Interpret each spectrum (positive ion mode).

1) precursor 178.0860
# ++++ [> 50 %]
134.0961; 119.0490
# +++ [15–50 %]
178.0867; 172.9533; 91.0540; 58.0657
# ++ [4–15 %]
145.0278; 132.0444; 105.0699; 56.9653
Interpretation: Composition C10H12NO2+; not identified further. Confidence 0.99. Retention time: 115 s.
Annotated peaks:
  58.0657 = C3H8N+ (C7H4O2 lost)
  91.0540 = C7H7+ (C3H5NO2 lost)
  105.0699 = C8H9+ (C2H3NO2 lost)
  119.0490 = C8H7O+ (C2H5NO lost)
  132.0444 = C8H6NO+ (C2H6O lost)
  134.0961 = C9H12N+ (CO2 lost)
  178.0867 = C10H12NO2+ (precursor)

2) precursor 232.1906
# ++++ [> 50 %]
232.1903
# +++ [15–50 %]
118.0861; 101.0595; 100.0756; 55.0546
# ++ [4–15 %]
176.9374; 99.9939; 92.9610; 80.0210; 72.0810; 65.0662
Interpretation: Composition C12H26NO3+; not identified further. Confidence 0.98. Retention time: 124 s.
Annotated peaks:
  55.0546 = C4H7+ (C8H19NO3 lost)
  72.0810 = C4H10N+ (C8H16O3 lost)
  100.0756 = C5H10NO+ (C7H16O2 lost)
  101.0595 = C5H9O2+ (C7H17NO lost)
  118.0861 = C5H12NO2+ (C7H14O lost)
  232.1903 = C12H26NO3+ (precursor)

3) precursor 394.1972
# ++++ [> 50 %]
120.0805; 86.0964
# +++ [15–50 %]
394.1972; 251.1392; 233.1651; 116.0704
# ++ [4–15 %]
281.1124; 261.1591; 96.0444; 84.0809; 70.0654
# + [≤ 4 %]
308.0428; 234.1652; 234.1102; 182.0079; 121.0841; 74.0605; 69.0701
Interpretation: Ion C19H28N3O6+, likely [M+H]+ of C19H27N3O6; structure open. Confidence 0.98. Retention time: 133 s.
Annotated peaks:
  70.0654 = C4H8N+
  84.0809 = C5H10N+
  86.0964 = C5H12N+
  96.0444 = C5H6NO+
  116.0704 = C5H10NO2+
  120.0805 = C8H10N+
  233.1651 = C14H21N2O+ (C5H7NO5 lost)
  251.1392 = C13H19N2O3+ (C6H9NO3 lost)
  261.1591 = C15H21N2O2+ (C4H7NO4 lost)
  281.1124 = C13H17N2O5+ (C6H11NO lost)
  394.1972 = C19H28N3O6+ (precursor)
Possible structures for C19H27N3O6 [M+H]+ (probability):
  Ile-Phe-Asp, CCC(C)C(N)C(=O)NC(Cc1ccccc1)C(=O)NC(CC(=O)O)C(=O)O 0.51
  Leu-Phe-Asp, CC(C)CC(N)C(=O)NC(Cc1ccccc1)C(=O)NC(CC(=O)O)C(=O)O 0.09
  none of these 0.40

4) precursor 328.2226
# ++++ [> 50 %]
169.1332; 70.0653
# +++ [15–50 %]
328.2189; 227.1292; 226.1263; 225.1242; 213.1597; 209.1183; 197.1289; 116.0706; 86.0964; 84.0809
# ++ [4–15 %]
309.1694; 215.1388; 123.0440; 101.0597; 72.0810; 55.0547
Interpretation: Ion C16H30N3O4+, likely [M+H]+ of C16H29N3O4; structure open. Confidence 0.98. Retention time: 146 s.
Annotated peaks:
  55.0547 = C4H7+
  70.0653 = C4H8N+
  72.0810 = C4H10N+
  84.0809 = C5H10N+
  86.0964 = C5H12N+
  101.0597 = C5H9O2+
  116.0706 = C5H10NO2+
  123.0440 = C7H7O2+
  169.1332 = C9H17N2O+ (C7H13NO3 lost)
  197.1289 = C10H17N2O2+ (C6H13NO2 lost)
  213.1597 = C11H21N2O2+ (C5H9NO2 lost)
  215.1388 = C10H19N2O3+ (C6H11NO lost)
  227.1292 = C15H17NO+•
  328.2189 = C16H30N3O4+ (precursor)
Possible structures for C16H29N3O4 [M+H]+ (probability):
  Diprotin B, CC(C)CC(NC(=O)C1CCCN1C(=O)C(N)C(C)C)C(=O)O 0.07
  CCC(C)C(NC(=O)C1CCCN1C(=O)C(N)C(C)C)C(=O)O 0.04
  none of these 0.89

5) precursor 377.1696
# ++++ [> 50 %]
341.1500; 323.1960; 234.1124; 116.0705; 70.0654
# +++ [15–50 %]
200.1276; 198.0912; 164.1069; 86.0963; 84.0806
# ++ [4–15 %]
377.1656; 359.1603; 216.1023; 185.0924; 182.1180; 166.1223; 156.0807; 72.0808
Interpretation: Ion C19H25N2O6+, likely [M+H]+ of C19H24N2O6; structure open. Confidence 0.92. Retention time: 147 s.
Annotated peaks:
  70.0654 = C4H8N+
  72.0808 = C4H10N+
  84.0806 = C5H10N+
  86.0963 = C5H12N+
  116.0705 = C5H10NO2+
  156.0807 = C11H10N+
  164.1069 = C10H14NO+
  166.1223 = C10H16NO+
  182.1180 = C10H16NO2+ (C9H9NO4 lost)
  185.0924 = C8H13N2O3+ (C11H12O3 lost)
  198.0912 = C13H12NO+ (C6H13NO5 lost)
  200.1276 = C10H18NO3+ (C9H7NO3 lost)
  216.1023 = C13H14NO2+ (C6H11NO4 lost)
  234.1124 = C13H16NO3+ (C6H9NO3 lost)
  341.1500 = C19H21N2O4+ (2 H2O lost)
  359.1603 = C19H23N2O5+ (H2O lost)

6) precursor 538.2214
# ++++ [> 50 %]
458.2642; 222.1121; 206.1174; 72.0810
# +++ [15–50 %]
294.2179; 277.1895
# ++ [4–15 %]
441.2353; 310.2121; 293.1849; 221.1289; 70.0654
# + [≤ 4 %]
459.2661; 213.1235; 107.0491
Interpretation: Ion C25H36N3O8S+, likely [M+H]+ of C25H35N3O8S; structure open. Confidence 0.93. Retention time: 156 s.
Annotated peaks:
  70.0654 = C4H8N+
  72.0810 = C4H10N+
  206.1174 = C12H16NO2+
  221.1289 = C12H17N2O2+
  222.1121 = C12H16NO3+
  277.1895 = C16H25N2O2+
  293.1849 = C16H25N2O3+
  294.2179 = C16H28N3O2+
  310.2121 = C16H28N3O3+
  458.2642 = C25H36N3O5+ (SO3 lost)

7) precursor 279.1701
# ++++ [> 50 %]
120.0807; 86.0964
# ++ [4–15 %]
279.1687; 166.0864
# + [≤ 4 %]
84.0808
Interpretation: Neutral formula C15H22N2O3 ([M+H]+); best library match H-Leu-Phe-OH, SMILES CC(C)CC(N)C(=O)NC(Cc1ccccc1)C(=O)O. A positional isomer or stereoisomer could give the same spectrum. Retention time: 163 s.
Annotated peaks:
  84.0808 = C5H10N+ (C10H13NO3 lost)
  86.0964 = C5H12N+ (C10H11NO3 lost)
  120.0807 = C8H10N+ (C7H13NO3 lost)
  166.0864 = C9H12NO2+ (C6H11NO lost)
  279.1687 = C15H23N2O3+ (precursor)

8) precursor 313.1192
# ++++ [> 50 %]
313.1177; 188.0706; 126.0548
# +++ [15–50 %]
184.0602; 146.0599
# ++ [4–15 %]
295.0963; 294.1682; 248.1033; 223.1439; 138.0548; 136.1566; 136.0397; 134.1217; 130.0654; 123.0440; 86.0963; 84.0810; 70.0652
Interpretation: Ion C17H17N2O4+, likely [M+H]+ of C17H16N2O4; structure open. Confidence 0.97. Retention time: 165 s.
Annotated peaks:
  70.0652 = C4H8N+
  84.0810 = C5H10N+
  123.0440 = C7H7O2+ (C10H10N2O2 lost)
  126.0548 = C6H8NO2+ (C11H9NO2 lost)
  130.0654 = C9H8N+ (C8H9NO4 lost)
  136.0397 = C7H6NO2+ (C10H11NO2 lost)
  138.0548 = C7H8NO2+ (C10H9NO2 lost)
  146.0599 = C9H8NO+ (C8H9NO3 lost)
  184.0602 = C8H10NO4+ (C9H7N lost)
  188.0706 = C11H10NO2+ (C6H7NO2 lost)
  313.1177 = C17H17N2O4+ (precursor)
Possible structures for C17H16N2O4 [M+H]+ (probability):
  Calipyridone C, Cc1cc(O)cc(=O)n1C(Cc1c[nH]c2ccccc12)C(=O)O 0.50
  2-(2,6-dihydroxyanilino)-3-(1H-indol-3-yl)propanoic acid, O=C(O)C(Cc1c[nH]c2ccccc12)Nc1c(O)cccc1O 0.03
  none of these 0.47

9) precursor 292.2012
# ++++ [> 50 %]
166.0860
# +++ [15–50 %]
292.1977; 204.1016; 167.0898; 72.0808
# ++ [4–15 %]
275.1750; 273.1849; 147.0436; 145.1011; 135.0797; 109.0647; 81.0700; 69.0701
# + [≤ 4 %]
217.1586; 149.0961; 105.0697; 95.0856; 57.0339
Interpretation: Composition C16H26N3O2+; not identified further. Confidence 0.99. Retention time: 182 s.
Annotated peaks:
  69.0701 = C5H9+
  72.0808 = C4H10N+
  81.0700 = C6H9+
  109.0647 = C7H9O+ (C9H17N3O lost)
  135.0797 = C9H11O+ (C7H15N3O lost)
  145.1011 = C11H13+ (C5H13N3O2 lost)
  147.0436 = C9H7O2+ (C7H19N3 lost)
  166.0860 = C9H12NO2+ (C7H14N2 lost)
  204.1016 = C12H14NO2+ (C4H12N2 lost)
  275.1750 = C16H23N2O2+ (NH3 lost)

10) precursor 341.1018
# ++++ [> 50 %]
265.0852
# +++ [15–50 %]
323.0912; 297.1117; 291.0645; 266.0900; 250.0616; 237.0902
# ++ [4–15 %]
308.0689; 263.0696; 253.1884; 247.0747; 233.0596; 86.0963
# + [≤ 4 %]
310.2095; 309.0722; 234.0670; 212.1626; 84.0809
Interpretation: Ion C19H17O6+, likely [M+H]+ of C19H16O6; structure open. Confidence 0.96. Retention time: 184 s.
Annotated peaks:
  233.0596 = C16H9O2+ (C3H8O4 lost)
  237.0902 = C16H13O2+ (C3H4O4 lost)
  247.0747 = C17H11O2+ (C2H6O4 lost)
  250.0616 = C16H10O3+•
  263.0696 = C17H11O3+ (C2H6O3 lost)
  265.0852 = C17H13O3+ (C2H4O3 lost)
  291.0645 = C18H11O4+ (CH6O2 lost)
  297.1117 = C18H17O4+ (CO2 lost)
  323.0912 = C19H15O5+ (H2O lost)

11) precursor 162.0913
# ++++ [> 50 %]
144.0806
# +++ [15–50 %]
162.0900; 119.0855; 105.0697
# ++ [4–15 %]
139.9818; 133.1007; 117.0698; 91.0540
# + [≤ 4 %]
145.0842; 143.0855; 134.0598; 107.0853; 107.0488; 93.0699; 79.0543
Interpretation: Ion C10H12NO+, likely [M+H]+ of C10H11NO; structure open. Confidence 0.96. Retention time: 191 s.
Annotated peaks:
  91.0540 = C7H7+ (C3H5NO lost)
  105.0697 = C8H9+ (C2H3NO lost)
  117.0698 = C9H9+ (CH3NO lost)
  119.0855 = C9H11+ (HNCO lost)
  144.0806 = C10H10N+ (H2O lost)
  162.0900 = C10H12NO+ (precursor)
Possible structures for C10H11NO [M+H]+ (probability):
  Indole-3-ethanol, OCCc1c[nH]c2ccccc12 0.37
  none of these 0.63

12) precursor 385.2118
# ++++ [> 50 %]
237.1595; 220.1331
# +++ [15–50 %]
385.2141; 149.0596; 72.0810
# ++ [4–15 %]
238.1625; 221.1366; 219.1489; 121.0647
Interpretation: Composition C22H29N2O4+; not identified further. Confidence 0.98. Retention time: 211 s.
Annotated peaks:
  72.0810 = C4H10N+
  121.0647 = C8H9O+
  149.0596 = C9H9O2+
  219.1489 = C13H19N2O+ (C9H10O3 lost)
  220.1331 = C13H18NO2+ (C9H11NO2 lost)
  237.1595 = C13H21N2O2+ (C9H8O2 lost)
  385.2141 = C22H29N2O4+ (precursor)

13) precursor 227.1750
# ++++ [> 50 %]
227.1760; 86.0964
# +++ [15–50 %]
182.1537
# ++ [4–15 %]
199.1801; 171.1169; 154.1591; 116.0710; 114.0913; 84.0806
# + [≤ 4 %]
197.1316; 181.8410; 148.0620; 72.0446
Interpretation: Composition C12H23N2O2+; not identified further. Confidence 1.00. Retention time: 214 s.
Annotated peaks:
  84.0806 = C5H10N+ (C7H13NO2 lost)
  86.0964 = C5H12N+ (C7H11NO2 lost)
  114.0913 = C6H12NO+ (C6H11NO lost)
  116.0710 = C5H10NO2+ (C7H13N lost)
  154.1591 = C10H20N+ (C2H3NO2 lost)
  182.1537 = C11H20NO+ (CH3NO lost)
  199.1801 = C11H23N2O+ (CO lost)
  227.1760 = C12H23N2O2+ (precursor)

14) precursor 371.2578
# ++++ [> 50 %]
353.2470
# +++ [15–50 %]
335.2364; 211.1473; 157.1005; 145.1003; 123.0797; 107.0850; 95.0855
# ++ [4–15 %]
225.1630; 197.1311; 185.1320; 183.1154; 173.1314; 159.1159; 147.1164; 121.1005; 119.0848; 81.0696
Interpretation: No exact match. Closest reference: 3a,4b,7a-trihydroxy-5b-cholanoic acid, CC(CCC(=O)O)C1CCC2C3C(O)CC4C(O)C(O)CCC4(C)C3CCC12C ([M+H-2H2O]+ 373.2737), shifted by -2.0157 (-H2). 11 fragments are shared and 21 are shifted. That gives C24H35O3+. Treat the relationship as a lead only. Retention time: 220 s.
Annotated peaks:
  95.0855 = C7H11+
  107.0850 = C8H11+
  119.0848 = C9H11+
  121.1005 = C9H13+
  145.1003 = C11H13+
  147.1164 = C11H15+
  157.1005 = C12H13+
  159.1159 = C12H15+
  173.1314 = C13H17+ (C11H18O3 lost)
  185.1320 = C14H17+ (C10H18O3 lost)
  211.1473 = C16H19+ (C8H16O3 lost)
  225.1630 = C17H21+ (C7H14O3 lost)
  335.2364 = C24H31O+ (2 H2O lost)
  353.2470 = C24H33O2+ (H2O lost)

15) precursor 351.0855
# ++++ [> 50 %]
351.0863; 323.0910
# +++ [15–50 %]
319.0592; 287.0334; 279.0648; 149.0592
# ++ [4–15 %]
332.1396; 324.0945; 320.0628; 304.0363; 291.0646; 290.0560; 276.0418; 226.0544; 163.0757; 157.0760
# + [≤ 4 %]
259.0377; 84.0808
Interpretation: Composition C20H15O6+; not identified further. Confidence 0.95. Retention time: 220 s.
Annotated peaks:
  149.0592 = C9H9O2+
  279.0648 = C17H11O4+ (C3H4O2 lost)
  291.0646 = C18H11O4+ (C2H4O2 lost)
  319.0592 = C19H11O5+ (CH4O lost)
  323.0910 = C19H15O5+ (CO lost)
  351.0863 = C20H15O6+ (precursor)

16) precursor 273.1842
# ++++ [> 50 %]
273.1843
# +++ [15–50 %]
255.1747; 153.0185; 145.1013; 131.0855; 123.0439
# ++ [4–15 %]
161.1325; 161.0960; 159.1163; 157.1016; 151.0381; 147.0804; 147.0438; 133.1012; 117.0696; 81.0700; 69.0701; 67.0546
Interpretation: Composition C18H25O2+; not identified further. Confidence 1.00. Retention time: 248 s.
Annotated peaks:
  67.0546 = C5H7+
  69.0701 = C5H9+
  81.0700 = C6H9+ (C12H16O2 lost)
  117.0696 = C9H9+ (C9H16O2 lost)
  123.0439 = C7H7O2+ (C11H18 lost)
  131.0855 = C10H11+ (C8H14O2 lost)
  133.1012 = C10H13+ (C8H12O2 lost)
  145.1013 = C11H13+ (C7H12O2 lost)
  147.0438 = C9H7O2+ (C9H18 lost)
  147.0804 = C10H11O+ (C8H14O lost)
  157.1016 = C12H13+ (C6H12O2 lost)
  159.1163 = C12H15+ (C6H10O2 lost)
  161.0960 = C11H13O+ (C7H12O lost)
  161.1325 = C12H17+ (C6H8O2 lost)
  255.1747 = C18H23O+ (H2O lost)
  273.1843 = C18H25O2+ (precursor)

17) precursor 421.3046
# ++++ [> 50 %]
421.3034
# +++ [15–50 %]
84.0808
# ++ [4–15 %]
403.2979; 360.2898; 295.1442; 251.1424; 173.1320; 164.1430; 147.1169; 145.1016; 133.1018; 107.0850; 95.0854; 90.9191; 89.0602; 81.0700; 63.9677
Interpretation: Best ion formula, uncertain: C24H41N2O4+. Confidence 0.74. Retention time: 251 s.
Annotated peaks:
  81.0700 = C6H9+
  84.0808 = C5H10N+
  95.0854 = C7H11+
  107.0850 = C8H11+
  133.1018 = C10H13+
  145.1016 = C11H13+
  147.1169 = C11H15+
  164.1430 = C11H18N+
  173.1320 = C13H17+
  360.2898 = C23H38NO2+ (CH3NO2 lost)
  421.3034 = C24H41N2O4+ (precursor)

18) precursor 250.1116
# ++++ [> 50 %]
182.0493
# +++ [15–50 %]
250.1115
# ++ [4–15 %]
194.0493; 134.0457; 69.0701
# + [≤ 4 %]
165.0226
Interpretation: Composition C11H16N5S+; not identified further. Confidence 1.00. Retention time: 253 s.
Annotated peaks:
  69.0701 = C5H9+ (C6H7N5S lost)
  134.0457 = C5H4N5+ (C6H12S lost)
  182.0493 = C6H8N5S+ (C5H8 lost)
  194.0493 = C7H8N5S+ (C4H8 lost)
  250.1115 = C11H16N5S+ (precursor)

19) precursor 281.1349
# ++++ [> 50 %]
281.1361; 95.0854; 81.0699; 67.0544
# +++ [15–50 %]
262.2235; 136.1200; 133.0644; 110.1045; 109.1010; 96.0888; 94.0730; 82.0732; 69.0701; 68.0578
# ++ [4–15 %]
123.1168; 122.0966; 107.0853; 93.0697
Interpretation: Composition C13H22NaO5+; not identified further. Another ion of the same compound would help confirm this. Confidence 0.92. Retention time: 261 s.
Annotated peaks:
  67.0544 = C5H7+
  69.0701 = C5H9+
  81.0699 = C6H9+
  93.0697 = C7H9+ (C6H13NaO5 lost)
  95.0854 = C7H11+ (C6H11NaO5 lost)
  107.0853 = C8H11+ (C5H11NaO5 lost)
  109.1010 = C8H13+ (C5H9NaO5 lost)
  123.1168 = C9H15+ (C4H7NaO5 lost)
  133.0644 = C9H9O+ (C4H13NaO4 lost)
  281.1361 = C13H22NaO5+ (precursor)

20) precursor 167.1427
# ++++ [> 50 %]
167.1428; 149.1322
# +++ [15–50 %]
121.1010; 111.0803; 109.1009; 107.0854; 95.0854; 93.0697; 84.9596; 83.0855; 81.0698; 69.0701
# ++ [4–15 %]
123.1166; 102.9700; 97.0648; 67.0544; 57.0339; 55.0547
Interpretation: Composition C11H19O+; not identified further. Confidence 1.00. Retention time: 266 s.
Annotated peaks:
  55.0547 = C4H7+ (C7H12O lost)
  57.0339 = C3H5O+ (C8H14 lost)
  67.0544 = C5H7+ (C6H12O lost)
  69.0701 = C5H9+ (C6H10O lost)
  81.0698 = C6H9+ (C5H10O lost)
  83.0855 = C6H11+ (C5H8O lost)
  93.0697 = C7H9+ (C4H10O lost)
  95.0854 = C7H11+ (C4H8O lost)
  97.0648 = C6H9O+ (C5H10 lost)
  107.0854 = C8H11+ (C3H8O lost)
  109.1009 = C8H13+ (C3H6O lost)
  111.0803 = C7H11O+ (C4H8 lost)
  121.1010 = C9H13+ (C2H6O lost)
  123.1166 = C9H15+ (C2H4O lost)
  149.1322 = C11H17+ (H2O lost)
  167.1428 = C11H19O+ (precursor)

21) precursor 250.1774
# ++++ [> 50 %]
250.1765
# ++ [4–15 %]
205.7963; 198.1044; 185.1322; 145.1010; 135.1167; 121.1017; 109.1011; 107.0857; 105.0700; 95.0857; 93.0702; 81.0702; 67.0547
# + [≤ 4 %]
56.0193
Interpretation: Composition C13H25NNaO2+; not identified further. Another ion of the same compound would help confirm this. Confidence 0.97. Retention time: 284 s.
Annotated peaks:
  67.0547 = C5H7+ (C8H18NNaO2 lost)
  81.0702 = C6H9+ (C7H16NNaO2 lost)
  93.0702 = C7H9+ (C6H16NNaO2 lost)
  95.0857 = C7H11+ (C6H14NNaO2 lost)
  105.0700 = C8H9+ (C5H16NNaO2 lost)
  107.0857 = C8H11+ (C5H14NNaO2 lost)
  109.1011 = C8H13+ (C5H12NNaO2 lost)
  121.1017 = C9H13+ (C4H12NNaO2 lost)
  135.1167 = C10H15+ (C3H10NNaO2 lost)
  145.1010 = C11H13+ (C2H12NNaO2 lost)
  250.1765 = C13H25NNaO2+ (precursor)

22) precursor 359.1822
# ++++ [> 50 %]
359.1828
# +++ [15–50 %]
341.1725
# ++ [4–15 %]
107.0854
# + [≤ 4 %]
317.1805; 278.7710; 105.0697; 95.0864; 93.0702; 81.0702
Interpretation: Ion C19H28NaO5+, likely [M+Na]+ of C19H28O5; structure open. Confidence 0.90. Retention time: 297 s.
Annotated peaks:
  81.0702 = C6H9+
  93.0702 = C7H9+
  105.0697 = C8H9+
  107.0854 = C8H11+
  341.1725 = C19H26NaO4+ (H2O lost)
  359.1828 = C19H28NaO5+ (precursor)

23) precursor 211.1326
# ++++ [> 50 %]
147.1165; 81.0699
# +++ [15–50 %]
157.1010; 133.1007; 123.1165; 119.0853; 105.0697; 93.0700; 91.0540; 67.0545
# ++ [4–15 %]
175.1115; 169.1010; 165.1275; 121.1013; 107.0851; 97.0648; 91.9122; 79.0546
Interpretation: Level 3: related to FA 12:2;O2, with -H2O (-18.0106 Da). 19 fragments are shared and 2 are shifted. That gives C12H19O3+. The link is tentative. Retention time: 300 s.
Annotated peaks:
  67.0545 = C5H7+ (C7H12O3 lost)
  79.0546 = C6H7+ (C6H12O3 lost)
  81.0699 = C6H9+ (C6H10O3 lost)
  91.0540 = C7H7+ (C5H12O3 lost)
  93.0700 = C7H9+ (C5H10O3 lost)
  97.0648 = C6H9O+ (C6H10O2 lost)
  105.0697 = C8H9+ (C4H10O3 lost)
  107.0851 = C8H11+ (C4H8O3 lost)
  119.0853 = C9H11+ (C3H8O3 lost)
  121.1013 = C9H13+ (C3H6O3 lost)
  123.1165 = C9H15+ (C3H4O3 lost)
  133.1007 = C10H13+ (C2H6O3 lost)
  147.1165 = C11H15+ (CH2O2 + H2O lost)
  157.1010 = C12H13+ (3 H2O lost)
  165.1275 = C11H17O+ (CH2O2 lost)
  175.1115 = C12H15O+ (2 H2O lost)

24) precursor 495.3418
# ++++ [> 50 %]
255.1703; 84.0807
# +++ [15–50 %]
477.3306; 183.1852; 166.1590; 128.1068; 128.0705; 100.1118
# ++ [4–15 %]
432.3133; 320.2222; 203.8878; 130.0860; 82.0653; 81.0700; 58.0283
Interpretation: Composition C27H47N2O6+; not identified further. Confidence 0.93. Retention time: 304 s.
Annotated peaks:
  58.0283 = C2H4NO+
  81.0700 = C6H9+
  82.0653 = C5H8N+
  84.0807 = C5H10N+
  100.1118 = C6H14N+
  128.0705 = C6H10NO2+
  128.1068 = C7H14NO+
  130.0860 = C6H12NO2+
  166.1590 = C11H20N+
  183.1852 = C11H23N2+
  255.1703 = C13H23N2O3+
  320.2222 = C19H30NO3+ (C8H17NO3 lost)
  477.3306 = C27H45N2O5+ (H2O lost)

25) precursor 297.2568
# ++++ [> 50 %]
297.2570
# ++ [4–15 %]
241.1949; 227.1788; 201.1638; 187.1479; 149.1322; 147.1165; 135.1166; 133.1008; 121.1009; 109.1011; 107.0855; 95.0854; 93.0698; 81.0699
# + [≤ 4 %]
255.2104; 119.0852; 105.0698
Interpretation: Composition C22H33+; not identified further. Confidence 0.94. Retention time: 346 s.
Annotated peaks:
  81.0699 = C6H9+
  93.0698 = C7H9+
  95.0854 = C7H11+
  105.0698 = C8H9+ (C14H24 lost)
  107.0855 = C8H11+ (C14H22 lost)
  109.1011 = C8H13+ (C14H20 lost)
  119.0852 = C9H11+ (C13H22 lost)
  121.1009 = C9H13+ (C13H20 lost)
  133.1008 = C10H13+ (C12H20 lost)
  135.1166 = C10H15+ (C12H18 lost)
  147.1165 = C11H15+ (C11H18 lost)
  149.1322 = C11H17+ (C11H16 lost)
  187.1479 = C14H19+ (C8H14 lost)
  201.1638 = C15H21+ (C7H12 lost)
  227.1788 = C17H23+ (C5H10 lost)
  241.1949 = C18H25+ (C4H8 lost)
  255.2104 = C19H27+ (C3H6 lost)
  297.2570 = C22H33+ (precursor)

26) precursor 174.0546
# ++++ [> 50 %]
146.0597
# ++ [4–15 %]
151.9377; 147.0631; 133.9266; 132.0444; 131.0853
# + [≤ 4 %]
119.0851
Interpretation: Composition C10H8NO2+; not identified further. Confidence 1.00. Retention time: 354 s.
Annotated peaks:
  132.0444 = C8H6NO+ (C2H2O lost)
  146.0597 = C9H8NO+ (CO lost)
Possible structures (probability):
  (2-oxo-2,3-dihydro-1H-indol-3-yl)acetic acid, O=C(O)CC1C(O)=Nc2ccccc21 as [M+H-H2O]+ 0.26
  N-Phenylmaleimide, O=C1C=CC(=O)N1c1ccccc1 as [M+H]+ 0.04
  none of these 0.70

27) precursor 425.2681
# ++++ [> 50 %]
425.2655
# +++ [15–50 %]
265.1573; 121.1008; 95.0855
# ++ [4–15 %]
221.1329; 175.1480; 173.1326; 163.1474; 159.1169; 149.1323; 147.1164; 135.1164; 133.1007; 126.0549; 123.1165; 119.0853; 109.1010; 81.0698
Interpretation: Composition C27H37O4+; not identified further. Confidence 0.99. Retention time: 358 s.
Annotated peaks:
  81.0698 = C6H9+
  95.0855 = C7H11+
  109.1010 = C8H13+
  119.0853 = C9H11+
  121.1008 = C9H13+
  123.1165 = C9H15+
  133.1007 = C10H13+
  135.1164 = C10H15+
  147.1164 = C11H15+
  149.1323 = C11H17+
  159.1169 = C12H15+
  163.1474 = C12H19+
  173.1326 = C13H17+
  175.1480 = C13H19+
  221.1329 = C17H17+
  265.1573 = C19H21O+ (C8H16O3 lost)
  425.2655 = C27H37O4+ (precursor)

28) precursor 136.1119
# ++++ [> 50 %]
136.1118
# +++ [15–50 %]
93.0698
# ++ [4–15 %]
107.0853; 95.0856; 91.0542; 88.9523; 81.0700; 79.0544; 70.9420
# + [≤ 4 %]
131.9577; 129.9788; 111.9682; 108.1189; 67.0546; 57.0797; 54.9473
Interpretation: Composition C9H14N+; not identified further. Confidence 1.00. Retention time: 379 s.
Annotated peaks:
  67.0546 = C5H7+ (C4H7N lost)
  79.0544 = C6H7+ (C3H7N lost)
  81.0700 = C6H9+ (C3H5N lost)
  91.0542 = C7H7+ (C2H7N lost)
  93.0698 = C7H9+ (C2H5N lost)
  95.0856 = C7H11+ (C2H3N lost)
  107.0853 = C8H11+ (CH3N lost)
  136.1118 = C9H14N+ (precursor)

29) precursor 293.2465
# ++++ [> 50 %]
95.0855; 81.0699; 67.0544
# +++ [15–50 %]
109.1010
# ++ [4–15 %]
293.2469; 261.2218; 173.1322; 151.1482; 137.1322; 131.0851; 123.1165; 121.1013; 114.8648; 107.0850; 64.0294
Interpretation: Composition C19H33O2+; not identified further. Confidence 1.00. Retention time: 444 s.
Annotated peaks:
  67.0544 = C5H7+
  81.0699 = C6H9+
  95.0855 = C7H11+ (C12H22O2 lost)
  107.0850 = C8H11+ (C11H22O2 lost)
  109.1010 = C8H13+ (C11H20O2 lost)
  121.1013 = C9H13+ (C10H20O2 lost)
  123.1165 = C9H15+ (C10H18O2 lost)
  131.0851 = C10H11+ (C9H22O2 lost)
  137.1322 = C10H17+ (C9H16O2 lost)
  151.1482 = C11H19+ (C8H14O2 lost)
  261.2218 = C18H29O+ (CH4O lost)
  293.2469 = C19H33O2+ (precursor)

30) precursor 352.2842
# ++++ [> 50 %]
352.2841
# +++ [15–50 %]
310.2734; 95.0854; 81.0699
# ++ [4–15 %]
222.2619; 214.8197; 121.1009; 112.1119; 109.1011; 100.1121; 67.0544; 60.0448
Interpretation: Composition C21H38NO3+; not identified further. Confidence 0.99. Retention time: 473 s.
Annotated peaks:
  60.0448 = C2H6NO+
  67.0544 = C5H7+
  81.0699 = C6H9+
  95.0854 = C7H11+
  100.1121 = C6H14N+
  109.1011 = C8H13+
  112.1119 = C7H14N+
  121.1009 = C9H13+
  310.2734 = C19H36NO2+ (C2H2O lost)
  352.2841 = C21H38NO3+ (precursor)

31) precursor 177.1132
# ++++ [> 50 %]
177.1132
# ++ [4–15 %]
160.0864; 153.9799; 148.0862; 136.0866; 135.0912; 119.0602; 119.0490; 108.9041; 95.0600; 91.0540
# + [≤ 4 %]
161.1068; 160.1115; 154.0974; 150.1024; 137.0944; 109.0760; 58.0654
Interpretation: Composition C9H13N4+; not identified further. Confidence 0.93. Retention time: 708 s.
Annotated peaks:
  58.0654 = C3H8N+ (C6H5N3 lost)
  91.0540 = C7H7+ (C2H6N4 lost)
  95.0600 = C5H7N2+ (C4H6N2 lost)
  109.0760 = C6H9N2+ (C3H4N2 lost)
  119.0602 = C7H7N2+ (C2H6N2 lost)
  135.0912 = C8H11N2+ (CH2N2 lost)
  136.0866 = C7H10N3+ (C2H3N lost)
  137.0944 = C7H11N3+•
  148.0862 = C8H10N3+ (CH3N lost)
  150.1024 = C8H12N3+ (HCN lost)
  160.0864 = C9H10N3+ (NH3 lost)
  177.1132 = C9H13N4+ (precursor)

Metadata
Species: Mus musculus
MS platform: Q Exactive
Sample metadata: material: stool; method: C18 reverse phase, positive mode, Q Exactive; strain: C57BL/6N; treatment: MV; sleep: sleep deprivation; time: pre sleep deprivation; latitude and longitude as deposited: 42.06 N, 87.67 W; extract: methanol-water (1:1)
Project: ONR Primary - Stool
